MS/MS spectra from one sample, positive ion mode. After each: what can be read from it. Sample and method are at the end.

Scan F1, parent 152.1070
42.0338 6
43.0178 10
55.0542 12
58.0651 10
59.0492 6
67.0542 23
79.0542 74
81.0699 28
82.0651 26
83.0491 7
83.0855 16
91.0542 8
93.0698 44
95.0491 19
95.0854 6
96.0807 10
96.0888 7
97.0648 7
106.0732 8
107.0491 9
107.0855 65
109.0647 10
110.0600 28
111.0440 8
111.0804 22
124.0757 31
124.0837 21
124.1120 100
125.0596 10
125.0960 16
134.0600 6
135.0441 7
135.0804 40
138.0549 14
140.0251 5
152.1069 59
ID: The ion is C9H14NO+. Confidence 1.00. Elutes at 3.8 min.
Fragment ions: 42.0338 = C2H4N+ | 43.0178 = C2H3O+ | 55.0542 = C4H7+ | 58.0651 = C3H8N+ | 59.0492 = C3H7O+ | 67.0542 = C5H7+ | 79.0542 = C6H7+ | 81.0699 = C6H9+ | 82.0651 = C5H8N+ | 83.0491 = C5H7O+ | 83.0855 = C6H11+ | 91.0542 = C7H7+ | 93.0698 = C7H9+ | 95.0491 = C6H7O+ | 95.0854 = C7H11+ | 96.0807 = C6H10N+ | 97.0648 = C6H9O+ | 107.0491 = C7H7O+ | 107.0855 = C8H11+ | 109.0647 = C7H9O+ | 110.0600 = C6H8NO+ | 111.0804 = C7H11O+ | 124.0757 = C7H10NO+ | 124.1120 = C8H14N+ | 125.0960 = C8H13O+ | 135.0804 = C9H11O+ | 152.1069 = C9H14NO+ (precursor)

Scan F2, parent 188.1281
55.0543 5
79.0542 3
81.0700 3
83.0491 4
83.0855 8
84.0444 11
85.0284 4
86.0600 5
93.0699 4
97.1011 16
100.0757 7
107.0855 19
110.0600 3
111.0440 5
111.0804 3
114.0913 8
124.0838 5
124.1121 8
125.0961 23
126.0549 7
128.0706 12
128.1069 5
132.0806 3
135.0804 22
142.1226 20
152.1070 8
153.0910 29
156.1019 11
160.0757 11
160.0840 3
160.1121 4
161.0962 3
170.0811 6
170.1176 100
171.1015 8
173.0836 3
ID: C9H18NO3+; most likely C9H17NO3 as [M+H]+. No structure assigned. Class: Fatty Acyls. Confidence 0.94. Elutes at 3.8 min.
Fragment ions: 55.0543 = C4H7+ | 83.0491 = C5H7O+ | 83.0855 = C6H11+ | 84.0444 = C4H6NO+ | 86.0600 = C4H8NO+ | 93.0699 = C7H9+ | 97.1011 = C7H13+ | 100.0757 = C5H10NO+ | 107.0855 = C8H11+ | 111.0440 = C6H7O2+ | 114.0913 = C6H12NO+ | 124.1121 = C8H14N+ | 125.0961 = C8H13O+ | 126.0549 = C6H8NO2+ | 128.0706 = C6H10NO2+ | 128.1069 = C7H14NO+ | 135.0804 = C9H11O+ | 142.1226 = C8H16NO+ | 152.1070 = C9H14NO+ | 153.0910 = C9H13O2+ | 156.1019 = C8H14NO2+ | 170.1176 = C9H16NO2+ | 171.1015 = C9H15O3+
Candidates for C9H17NO3 [M+H]+, with the chance of each: 9-amino-9-oxononanoic acid, NC(=O)CCCCCCCC(=O)O 52% | 8-amino-7-oxononanoic acid, CC(N)C(=O)CCCCCC(=O)O 7% | 8-amino-2-methyl-8-oxooctanoic acid, CC(CCCCCC(N)=O)C(=O)O 5% | not listed 36%

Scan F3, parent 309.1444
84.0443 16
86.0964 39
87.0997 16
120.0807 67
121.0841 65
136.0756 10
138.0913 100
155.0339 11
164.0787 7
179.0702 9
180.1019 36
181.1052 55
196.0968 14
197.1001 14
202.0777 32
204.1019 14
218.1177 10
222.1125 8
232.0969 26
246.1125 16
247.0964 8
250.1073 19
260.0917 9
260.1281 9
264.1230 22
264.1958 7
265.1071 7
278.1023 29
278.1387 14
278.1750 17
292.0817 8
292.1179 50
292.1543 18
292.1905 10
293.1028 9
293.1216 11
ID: C15H21N2O5+; most likely C15H20N2O5 as [M+H]+. No structure assigned. Confidence 0.90. Elutes at 3.8 min.
Fragment ions: 84.0443 = C4H6NO+ | 86.0964 = C5H12N+ | 120.0807 = C8H10N+ | 136.0756 = C8H10NO+ | 138.0913 = C8H12NO+ | 155.0339 = C7H7O4+ | 179.0702 = C10H11O3+ | 180.1019 = C10H14NO2+ | 196.0968 = C10H14NO3+ | 204.1019 = C12H14NO2+ | 218.1177 = C13H16NO2+ | 222.1125 = C12H16NO3+ | 232.0969 = C13H14NO3+ | 246.1125 = C14H16NO3+ | 247.0964 = C14H15O4+ | 250.1073 = C13H16NO4+ | 260.0917 = C14H14NO4+ | 264.1230 = C14H18NO4+ | 265.1071 = C14H17O5+ | 278.1023 = C14H16NO5+ | 292.1179 = C15H18NO5+
Candidates for C15H20N2O5 [M+H]+, with the chance of each: COC(=O)C(Cc1ccccc1)NC(=O)CCC(N)C(=O)O (in silico) 21% | COC(=O)C(Cc1ccccc1)NC(=O)C(N)CCC(=O)O 4% | not listed 75%

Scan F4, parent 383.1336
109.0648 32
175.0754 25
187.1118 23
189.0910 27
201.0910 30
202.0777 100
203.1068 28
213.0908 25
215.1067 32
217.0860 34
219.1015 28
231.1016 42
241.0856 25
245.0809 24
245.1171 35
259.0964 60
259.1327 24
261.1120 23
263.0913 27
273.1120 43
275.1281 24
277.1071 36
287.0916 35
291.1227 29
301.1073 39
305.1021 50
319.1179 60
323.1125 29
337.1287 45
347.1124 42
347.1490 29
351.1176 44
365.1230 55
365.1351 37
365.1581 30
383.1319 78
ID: C18H23O9+; most likely C18H22O9 as [M+H]+. No structure assigned. Confidence 0.92. Elutes at 3.8 min.
Fragment ions: 109.0648 = C7H9O+ | 175.0754 = C11H11O2+ | 187.1118 = C13H15O+ | 189.0910 = C12H13O2+ | 201.0910 = C13H13O2+ | 203.1068 = C13H15O2+ | 213.0908 = C14H13O2+ | 215.1067 = C14H15O2+ | 217.0860 = C13H13O3+ | 219.1015 = C13H15O3+ | 231.1016 = C14H15O3+ | 241.0856 = C15H13O3+ | 245.0809 = C14H13O4+ | 245.1171 = C15H17O3+ | 259.0964 = C15H15O4+ | 259.1327 = C16H19O3+ | 261.1120 = C15H17O4+ | 263.0913 = C14H15O5+ | 273.1120 = C16H17O4+ | 275.1281 = C16H19O4+ | 277.1071 = C15H17O5+ | 287.0916 = C16H15O5+ | 291.1227 = C16H19O5+ | 301.1073 = C17H17O5+ | 305.1021 = C16H17O6+ | 319.1179 = C17H19O6+ | 323.1125 = C16H19O7+ | 337.1287 = C17H21O7+ | 347.1124 = C18H19O7+ | 365.1230 = C18H21O8+ | 383.1319 = C18H23O9+ (precursor)

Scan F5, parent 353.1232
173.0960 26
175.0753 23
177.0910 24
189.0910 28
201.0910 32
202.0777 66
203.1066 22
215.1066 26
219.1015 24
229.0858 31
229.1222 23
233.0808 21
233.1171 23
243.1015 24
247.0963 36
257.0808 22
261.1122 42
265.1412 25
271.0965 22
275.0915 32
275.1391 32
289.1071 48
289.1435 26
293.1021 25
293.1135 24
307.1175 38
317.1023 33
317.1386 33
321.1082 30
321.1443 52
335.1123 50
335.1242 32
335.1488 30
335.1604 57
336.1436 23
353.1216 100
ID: C17H21O8+; most likely C17H20O8 as [M+H]+. No structure assigned. Confidence 0.90. Elutes at 3.8 min.
Fragment ions: 173.0960 = C12H13O+ | 175.0753 = C11H11O2+ | 177.0910 = C11H13O2+ | 189.0910 = C12H13O2+ | 201.0910 = C13H13O2+ | 203.1066 = C13H15O2+ | 215.1066 = C14H15O2+ | 219.1015 = C13H15O3+ | 229.0858 = C14H13O3+ | 229.1222 = C15H17O2+ | 233.0808 = C13H13O4+ | 233.1171 = C14H17O3+ | 243.1015 = C15H15O3+ | 247.0963 = C14H15O4+ | 257.0808 = C15H13O4+ | 261.1122 = C15H17O4+ | 271.0965 = C16H15O4+ | 275.0915 = C15H15O5+ | 289.1071 = C16H17O5+ | 293.1021 = C15H17O6+ | 307.1175 = C16H19O6+ | 317.1023 = C17H17O6+ | 335.1123 = C17H19O7+ | 353.1216 = C17H21O8+ (precursor)

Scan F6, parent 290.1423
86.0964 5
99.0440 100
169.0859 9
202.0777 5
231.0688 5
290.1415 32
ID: Best ion formula, uncertain: C13H24NO4S+. Confidence 0.53. Elutes at 3.8 min.
Fragment ions: 86.0964 = C5H12N+ | 99.0440 = C5H7O2+ | 169.0859 = C9H13O3+ | 231.0688 = C10H15O4S+ | 290.1415 = C13H24NO4S+ (precursor)

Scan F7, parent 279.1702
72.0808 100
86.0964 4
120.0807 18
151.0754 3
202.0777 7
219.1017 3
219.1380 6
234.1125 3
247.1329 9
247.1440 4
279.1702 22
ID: C15H23N2O3+; most likely C15H22N2O3 as [M+H]+. No structure assigned. Class: Carboxylic acids and derivatives. Confidence 0.92. Elutes at 3.8 min.
Fragment ions: 72.0808 = C4H10N+ | 120.0807 = C8H10N+ | 219.1380 = C14H19O2+ | 279.1702 = C15H23N2O3+ (precursor)

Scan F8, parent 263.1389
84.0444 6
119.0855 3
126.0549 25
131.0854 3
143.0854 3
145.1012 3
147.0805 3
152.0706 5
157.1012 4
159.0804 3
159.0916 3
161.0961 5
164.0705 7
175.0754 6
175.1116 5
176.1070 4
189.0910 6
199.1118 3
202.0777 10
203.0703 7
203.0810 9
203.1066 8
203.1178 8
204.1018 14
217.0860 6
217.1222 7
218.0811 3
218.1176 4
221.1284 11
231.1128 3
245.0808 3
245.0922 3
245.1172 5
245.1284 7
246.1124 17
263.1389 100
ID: Best ion formula, uncertain: C14H19N2O3+. Possibly formed in the source. Confidence 0.72. Elutes at 3.8 min.
Fragment ions: 84.0444 = C4H6NO+ | 119.0855 = C9H11+ | 126.0549 = C6H8NO2+ | 131.0854 = C10H11+ | 143.0854 = C11H11+ | 145.1012 = C11H13+ | 147.0805 = C10H11O+ | 152.0706 = C8H10NO2+ | 157.1012 = C12H13+ | 159.0804 = C11H11O+ | 159.0916 = C10H11N2+ | 161.0961 = C11H13O+ | 164.0705 = C9H10NO2+ | 175.0754 = C11H11O2+ | 175.1116 = C12H15O+ | 176.1070 = C11H14NO+ | 189.0910 = C12H13O2+ | 203.0703 = C12H11O3+ | 203.0810 = C11H11N2O2+ | 203.1066 = C13H15O2+ | 203.1178 = C12H15N2O+ | 204.1018 = C12H14NO2+ | 217.0860 = C13H13O3+ | 218.0811 = C12H12NO3+ | 218.1176 = C13H16NO2+ | 221.1284 = C12H17N2O2+ | 231.1128 = C13H15N2O2+ | 245.1284 = C14H17N2O2+ | 246.1124 = C14H16NO3+ | 263.1389 = C14H19N2O3+ (precursor)

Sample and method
MS platform: Orbitrap Exploris 120
Preparation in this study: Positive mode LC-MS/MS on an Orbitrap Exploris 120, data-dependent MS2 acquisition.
Sample metadata: material: algal extract mixed with marine dissolved organic matter; method: positive mode, MS2, Orbitrap Exploris 120
Title: DOM Interlab LCMS Study - Lab 19
MassIVE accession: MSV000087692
